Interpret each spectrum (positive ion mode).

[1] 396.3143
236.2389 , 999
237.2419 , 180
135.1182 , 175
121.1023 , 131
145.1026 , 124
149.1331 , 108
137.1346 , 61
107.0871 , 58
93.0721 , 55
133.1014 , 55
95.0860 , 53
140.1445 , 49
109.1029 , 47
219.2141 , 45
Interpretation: Composition C23H42NO4+; not identified further. Confidence 0.95. tR 475 s.
Peaks:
- m/z 93.0721 C7H9+
- m/z 95.0860 C7H11+
- m/z 107.0871 C8H11+
- m/z 109.1029 C8H13+
- m/z 121.1023 C9H13+
- m/z 133.1014 C10H13+
- m/z 135.1182 C10H15+
- m/z 137.1346 C10H17+
- m/z 140.1445 C9H18N+
- m/z 145.1026 C11H13+
- m/z 149.1331 C11H17+
- m/z 219.2141 C16H27+
- m/z 236.2389 C16H30N+

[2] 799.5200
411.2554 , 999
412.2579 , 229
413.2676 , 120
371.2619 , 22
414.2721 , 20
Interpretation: Composition C48H72NaO8+; not identified further. Likely class: Steroids and steroid derivatives. Confidence 0.99. tR 478 s.

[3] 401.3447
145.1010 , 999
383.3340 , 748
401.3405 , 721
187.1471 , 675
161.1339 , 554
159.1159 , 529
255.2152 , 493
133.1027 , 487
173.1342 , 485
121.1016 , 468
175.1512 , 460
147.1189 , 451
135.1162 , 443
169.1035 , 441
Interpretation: Composition C27H45O2+; not identified further. Likely class: Steroids and steroid derivatives. Confidence 0.98. tR 488 s.
Ranked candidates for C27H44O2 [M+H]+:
- 16% CC(C)=CCC(O)C(C)C1CCC2C3CC=C4CC(O)CCC4(C)C3CCC12C
- 6% Calcidiol, C=C1CCC(O)CC1=CC=C1CCCC2(C)C1CCC2C(C)CCCC(C)(C)O
- 5% CC(C=O)CCCC(C)C1CCC2C3=CCC4CC(O)CCC4(C)C3CCC21C
- 5% 22-Hydroxyvitamin D3, C=C1CCC(O)CC1=CC=C1CCCC2(C)C1CCC2C(C)C(O)CCC(C)C
- 4% CC(C)CCC(=O)C(C)C1CCC2C3CC=C4CCCC(O)C4(C)C3CCC12C
- 64% none of these
Peaks:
- m/z 121.1016 C9H13+
- m/z 133.1027 C10H13+
- m/z 135.1162 C10H15+
- m/z 145.1010 C11H13+
- m/z 147.1189 C11H15+
- m/z 159.1159 C12H15+
- m/z 161.1339 C12H17+
- m/z 169.1035 C13H13+
- m/z 173.1342 C13H17+
- m/z 187.1471 C14H19+
- m/z 383.3340 C27H43O+ (loss of H2O)
- m/z 401.3405 C27H45O2+ precursor

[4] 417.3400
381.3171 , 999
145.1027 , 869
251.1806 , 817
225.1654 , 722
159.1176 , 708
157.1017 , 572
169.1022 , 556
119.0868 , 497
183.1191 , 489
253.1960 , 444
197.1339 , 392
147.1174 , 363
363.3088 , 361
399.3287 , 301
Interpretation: Composition C27H45O3+; not identified further. Likely class: Steroids and steroid derivatives. Confidence 1.00. tR 491 s.
Peaks:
- m/z 119.0868 C9H11+
- m/z 145.1027 C11H13+
- m/z 147.1174 C11H15+
- m/z 157.1017 C12H13+
- m/z 159.1176 C12H15+
- m/z 169.1022 C13H13+
- m/z 183.1191 C14H15+
- m/z 197.1339 C15H17+
- m/z 225.1654 C17H21+
- m/z 363.3088 C27H39+ (loss of 3 H2O)
- m/z 381.3171 C27H41O+ (loss of 2 H2O)
- m/z 399.3287 C27H43O2+ (loss of H2O)

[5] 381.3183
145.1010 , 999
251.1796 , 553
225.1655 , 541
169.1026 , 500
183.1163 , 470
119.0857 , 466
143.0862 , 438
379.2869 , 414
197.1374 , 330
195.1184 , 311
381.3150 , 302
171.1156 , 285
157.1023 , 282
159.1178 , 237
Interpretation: Composition C27H41O+; not identified further. May be an in-source fragment. Confidence 0.92. tR 491 s.
Peaks:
- m/z 119.0857 C9H11+
- m/z 143.0862 C11H11+
- m/z 145.1010 C11H13+
- m/z 157.1023 C12H13+
- m/z 159.1178 C12H15+
- m/z 169.1026 C13H13+
- m/z 171.1156 C13H15+
- m/z 183.1163 C14H15+
- m/z 195.1184 C15H15+
- m/z 225.1655 C17H21+
- m/z 251.1796 C19H23+
- m/z 381.3150 C27H41O+ precursor

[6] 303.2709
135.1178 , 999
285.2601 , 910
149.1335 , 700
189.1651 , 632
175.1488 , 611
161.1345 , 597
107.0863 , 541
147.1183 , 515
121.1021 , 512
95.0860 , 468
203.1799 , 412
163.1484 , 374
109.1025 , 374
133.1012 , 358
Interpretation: Composition C21H35O+; not identified further. Confidence 1.00. tR 497 s.
Ranked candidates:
- 11% pregnanediol, CC(O)C1CCC2C3CCC4CC(O)CCC4(C)C3CCC12C as [M+H-H2O]+
- 8% 5alpha-Pregnan-20-one, CC(=O)C1CCC2C3CCC4CCCCC4(C)C3CCC12C as [M+H]+
- 6% CC12CCCCC1=CCC1C2CCC2(C)C(CCO)CCC12 as [M+H]+
- 4% 3beta-Hydroxypregn-5-ene, CCC1CCC2C3CC=C4CC(O)CCC4(C)C3CCC12C as [M+H]+
- 71% none of these
Peaks:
- m/z 95.0860 C7H11+
- m/z 107.0863 C8H11+
- m/z 109.1025 C8H13+
- m/z 121.1021 C9H13+
- m/z 133.1012 C10H13+
- m/z 135.1178 C10H15+
- m/z 147.1183 C11H15+
- m/z 149.1335 C11H17+
- m/z 161.1345 C12H17+
- m/z 163.1484 C12H19+
- m/z 175.1488 C13H19+
- m/z 189.1651 C14H21+
- m/z 203.1799 C15H23+
- m/z 285.2601 C21H33+ (loss of H2O)

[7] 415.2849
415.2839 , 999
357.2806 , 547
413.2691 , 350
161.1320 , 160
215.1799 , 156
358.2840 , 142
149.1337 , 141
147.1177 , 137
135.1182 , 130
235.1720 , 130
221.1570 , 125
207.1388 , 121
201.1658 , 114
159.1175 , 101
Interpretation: Level 3: C24H40O4 | [M+Na]+ | Deoxycholic acid or isomer | CC(CCC(=O)O)C1CCC2C3CCC4CC(O)CCC4(C)C3CC(O)C12C Alternative with the same formula: Hyodeoxycholic acid (CC(CCC(=O)O)C1CCC2C3CC(O)C4CC(O)CCC4(C)C3CCC12C). Belongs to Steroids and steroid derivatives. tR 502 s.
Peaks:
- m/z 135.1182 C10H15+
- m/z 147.1177 C11H15+
- m/z 149.1337 C11H17+
- m/z 159.1175 C12H15+
- m/z 201.1658 C15H21+
- m/z 221.1570 C14H21O2+
- m/z 235.1720 C15H23O2+
- m/z 415.2839 C24H40NaO4+ precursor

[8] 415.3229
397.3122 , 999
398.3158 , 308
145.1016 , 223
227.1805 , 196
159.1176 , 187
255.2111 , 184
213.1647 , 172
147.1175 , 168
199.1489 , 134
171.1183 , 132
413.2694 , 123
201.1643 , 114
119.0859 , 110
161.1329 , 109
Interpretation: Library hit: trihydroxycholestanoic acid; C27H46O5; [M+H-2H2O]+; CC(CCCC(C)C1CCC2C3C(O)CC4CC(O)CCC4(C)C3CC(O)C12C)C(=O)O. (Steroids and steroid derivatives). tR 510 s.
Peaks:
- m/z 119.0859 C9H11+
- m/z 145.1016 C11H13+
- m/z 147.1175 C11H15+
- m/z 159.1176 C12H15+
- m/z 161.1329 C12H17+
- m/z 171.1183 C13H15+
- m/z 199.1489 C15H19+
- m/z 201.1643 C15H21+
- m/z 213.1647 C16H21+
- m/z 227.1805 C17H23+
- m/z 255.2111 C19H27+
- m/z 397.3122 C27H41O2+ (loss of H2O)

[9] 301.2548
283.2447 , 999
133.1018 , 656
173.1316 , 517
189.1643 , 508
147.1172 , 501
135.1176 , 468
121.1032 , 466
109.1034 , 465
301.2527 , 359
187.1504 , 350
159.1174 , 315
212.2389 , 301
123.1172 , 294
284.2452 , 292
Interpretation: Composition C21H33O+; not identified further. Likely class: Steroids and steroid derivatives. Confidence 0.94. tR 526 s.
Peaks:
- m/z 109.1034 C8H13+
- m/z 121.1032 C9H13+
- m/z 123.1172 C9H15+
- m/z 133.1018 C10H13+
- m/z 135.1176 C10H15+
- m/z 147.1172 C11H15+
- m/z 159.1174 C12H15+
- m/z 173.1316 C13H17+
- m/z 187.1504 C14H19+
- m/z 189.1643 C14H21+
- m/z 283.2447 C21H31+ (loss of H2O)
- m/z 301.2527 C21H33O+ precursor

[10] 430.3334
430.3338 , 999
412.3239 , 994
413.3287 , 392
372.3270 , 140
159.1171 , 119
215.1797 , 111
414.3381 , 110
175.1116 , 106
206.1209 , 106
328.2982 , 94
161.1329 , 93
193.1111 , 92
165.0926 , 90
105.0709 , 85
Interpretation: Composition C27H44NO3+; not identified further. Confidence 1.00. tR 535 s.
Peaks:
- m/z 105.0709 C8H9+
- m/z 159.1171 C12H15+
- m/z 161.1329 C12H17+
- m/z 165.0926 C10H13O2+
- m/z 175.1116 C12H15O+
- m/z 215.1797 C16H23+
- m/z 372.3270 C25H42NO+ (loss of C2H2O2)
- m/z 412.3239 C27H42NO2+ (loss of H2O)
- m/z 430.3338 C27H44NO3+ precursor

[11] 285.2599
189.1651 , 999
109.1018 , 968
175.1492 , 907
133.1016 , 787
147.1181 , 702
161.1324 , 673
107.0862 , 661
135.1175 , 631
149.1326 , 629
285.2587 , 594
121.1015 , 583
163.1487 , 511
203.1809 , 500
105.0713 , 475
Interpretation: Composition C21H33+; not identified further. Confidence 1.00. tR 536 s.
Ranked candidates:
- 30% pregnanediol, CC(O)C1CCC2C3CCC4CC(O)CCC4(C)C3CCC12C as [M+H-2H2O]+
- 6% C=C1CCC(=CC=C2CCCC3(C)C(C)CCC23)CC1C as [M+H]+
- 3% bolasterone m, CC1CC2CC(O)CCC2(C)C2CCC3(C)C(CCC3(C)O)C12 as [M+H-2H2O]+
- 61% none of these
Peaks:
- m/z 105.0713 C8H9+
- m/z 107.0862 C8H11+
- m/z 109.1018 C8H13+
- m/z 121.1015 C9H13+
- m/z 133.1016 C10H13+
- m/z 135.1175 C10H15+
- m/z 147.1181 C11H15+
- m/z 149.1326 C11H17+
- m/z 161.1324 C12H17+
- m/z 163.1487 C12H19+
- m/z 175.1492 C13H19+
- m/z 189.1651 C14H21+ (loss of C7H12)
- m/z 203.1809 C15H23+ (loss of C6H10)
- m/z 285.2587 C21H33+ precursor

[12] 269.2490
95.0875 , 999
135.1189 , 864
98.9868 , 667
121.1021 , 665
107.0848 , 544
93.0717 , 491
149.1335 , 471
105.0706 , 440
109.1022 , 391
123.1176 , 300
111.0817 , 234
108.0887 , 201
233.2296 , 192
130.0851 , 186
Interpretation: Composition C17H33O2+; not identified further. Confidence 1.00. tR 542 s.
Peaks:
- m/z 93.0717 C7H9+
- m/z 95.0875 C7H11+
- m/z 105.0706 C8H9+
- m/z 107.0848 C8H11+
- m/z 109.1022 C8H13+
- m/z 111.0817 C7H11O+
- m/z 121.1021 C9H13+
- m/z 123.1176 C9H15+
- m/z 135.1189 C10H15+
- m/z 233.2296 C17H29+ (loss of 2 H2O)

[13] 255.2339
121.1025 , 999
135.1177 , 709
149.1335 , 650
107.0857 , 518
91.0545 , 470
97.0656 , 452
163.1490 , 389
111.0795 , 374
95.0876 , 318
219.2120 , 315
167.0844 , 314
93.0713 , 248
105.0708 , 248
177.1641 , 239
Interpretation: Composition C16H31O2+; not identified further. Confidence 1.00. tR 545 s.
Peaks:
- m/z 91.0545 C7H7+
- m/z 93.0713 C7H9+
- m/z 95.0876 C7H11+
- m/z 97.0656 C6H9O+
- m/z 105.0708 C8H9+
- m/z 107.0857 C8H11+
- m/z 111.0795 C7H11O+
- m/z 121.1025 C9H13+
- m/z 135.1177 C10H15+
- m/z 177.1641 C13H21+ (loss of C3H10O2)
- m/z 219.2120 C16H27+ (loss of 2 H2O)

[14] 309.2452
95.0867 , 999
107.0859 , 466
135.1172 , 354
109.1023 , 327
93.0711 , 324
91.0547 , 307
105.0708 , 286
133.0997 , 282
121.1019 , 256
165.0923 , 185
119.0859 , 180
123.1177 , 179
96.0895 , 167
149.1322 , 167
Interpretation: Composition C19H33O3+; not identified further. Confidence 0.99. tR 546 s.
Peaks:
- m/z 91.0547 C7H7+
- m/z 93.0711 C7H9+
- m/z 95.0867 C7H11+
- m/z 105.0708 C8H9+
- m/z 107.0859 C8H11+
- m/z 109.1023 C8H13+
- m/z 119.0859 C9H11+
- m/z 121.1019 C9H13+
- m/z 123.1177 C9H15+
- m/z 135.1172 C10H15+
- m/z 149.1322 C11H17+
- m/z 165.0923 C10H13O2+

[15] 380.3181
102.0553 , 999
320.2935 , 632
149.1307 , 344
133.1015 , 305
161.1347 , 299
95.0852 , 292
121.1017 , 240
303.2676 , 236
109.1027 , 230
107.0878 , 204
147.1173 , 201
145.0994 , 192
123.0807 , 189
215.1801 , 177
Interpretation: Composition C23H42NO3+; not identified further. Confidence 1.00. tR 553 s.
Peaks:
- m/z 95.0852 C7H11+
- m/z 102.0553 C4H8NO2+
- m/z 107.0878 C8H11+
- m/z 109.1027 C8H13+
- m/z 121.1017 C9H13+
- m/z 123.0807 C8H11O+
- m/z 133.1015 C10H13+
- m/z 147.1173 C11H15+
- m/z 161.1347 C12H17+
- m/z 303.2676 C21H35O+ (loss of C2H7NO2)
- m/z 320.2935 C21H38NO+ (loss of C2H4O2)

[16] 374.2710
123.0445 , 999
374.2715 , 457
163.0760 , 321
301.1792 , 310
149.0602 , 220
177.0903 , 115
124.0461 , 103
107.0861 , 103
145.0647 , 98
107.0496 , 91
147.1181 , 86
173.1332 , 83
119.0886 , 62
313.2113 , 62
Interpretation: Composition C23H36NO3+; not identified further. Likely class: Phenols. Confidence 1.00. tR 554 s.
Peaks:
- m/z 107.0496 C7H7O+
- m/z 107.0861 C8H11+
- m/z 123.0445 C7H7O2+
- m/z 145.0647 C10H9O+
- m/z 147.1181 C11H15+
- m/z 149.0602 C9H9O2+
- m/z 163.0760 C10H11O2+
- m/z 173.1332 C13H17+
- m/z 177.0903 C11H13O2+
- m/z 301.1792 C19H25O3+ (loss of C4H11N)
- m/z 374.2715 C23H36NO3+ precursor

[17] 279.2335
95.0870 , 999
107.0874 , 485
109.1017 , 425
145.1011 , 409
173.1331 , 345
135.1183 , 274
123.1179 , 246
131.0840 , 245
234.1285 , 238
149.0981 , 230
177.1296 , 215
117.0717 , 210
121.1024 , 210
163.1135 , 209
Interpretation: Composition C18H31O2+; not identified further. Confidence 1.00. tR 555 s.
Peaks:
- m/z 95.0870 C7H11+
- m/z 107.0874 C8H11+
- m/z 109.1017 C8H13+
- m/z 117.0717 C9H9+
- m/z 121.1024 C9H13+
- m/z 123.1179 C9H15+
- m/z 135.1183 C10H15+
- m/z 145.1011 C11H13+
- m/z 149.0981 C10H13O+
- m/z 163.1135 C11H15O+
- m/z 177.1296 C12H17O+

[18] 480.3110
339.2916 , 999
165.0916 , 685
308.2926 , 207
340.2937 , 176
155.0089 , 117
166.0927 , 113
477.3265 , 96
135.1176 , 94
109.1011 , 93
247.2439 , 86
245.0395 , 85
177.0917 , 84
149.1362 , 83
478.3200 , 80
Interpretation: lysophosphatidylethanolamine; LPE 18:1; C23H46NO7P; [M+H]+. tR 559 s.
Peaks:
- m/z 109.1011 C8H13+
- m/z 135.1176 C10H15+
- m/z 165.0916 C10H13O2+
- m/z 177.0917 C11H13O2+
- m/z 247.2439 C18H31+
- m/z 308.2926 C20H38NO+
- m/z 339.2916 C21H39O3+

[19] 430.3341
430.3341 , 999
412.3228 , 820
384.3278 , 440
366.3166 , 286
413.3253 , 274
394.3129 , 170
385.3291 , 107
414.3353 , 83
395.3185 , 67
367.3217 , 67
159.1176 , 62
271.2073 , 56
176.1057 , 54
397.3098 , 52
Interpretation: Tentative composition C27H44NO3+. Confidence 0.86. tR 560 s.
Peaks:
- m/z 159.1176 C12H15+
- m/z 176.1057 C11H14NO+
- m/z 271.2073 C19H27O+
- m/z 366.3166 C26H40N+ (loss of CH2O2 + H2O)
- m/z 384.3278 C26H42NO+ (loss of CH2O2)
- m/z 394.3129 C27H40NO+ (loss of 2 H2O)
- m/z 412.3228 C27H42NO2+ (loss of H2O)

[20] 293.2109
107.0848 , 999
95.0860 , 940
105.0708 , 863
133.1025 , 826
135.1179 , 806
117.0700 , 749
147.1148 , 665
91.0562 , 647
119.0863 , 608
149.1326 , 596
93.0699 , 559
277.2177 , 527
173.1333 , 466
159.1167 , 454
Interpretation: Tentative composition C18H29O3+. Confidence 0.85. tR 567 s.
Peaks:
- m/z 91.0562 C7H7+
- m/z 93.0699 C7H9+
- m/z 95.0860 C7H11+
- m/z 105.0708 C8H9+
- m/z 107.0848 C8H11+
- m/z 117.0700 C9H9+
- m/z 119.0863 C9H11+
- m/z 133.1025 C10H13+
- m/z 135.1179 C10H15+
- m/z 149.1326 C11H17+
- m/z 159.1167 C12H15+
- m/z 173.1333 C13H17+

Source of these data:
Organisms in the study include: Homo sapiens, Rattus norvegicus
Acquired on: maXis
Preparation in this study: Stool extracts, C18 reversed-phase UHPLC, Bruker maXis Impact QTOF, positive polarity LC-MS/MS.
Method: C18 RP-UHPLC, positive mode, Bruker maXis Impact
Material: stool
Title: Global Stool Dataset - C18-LC-MS/MS Positive polarity
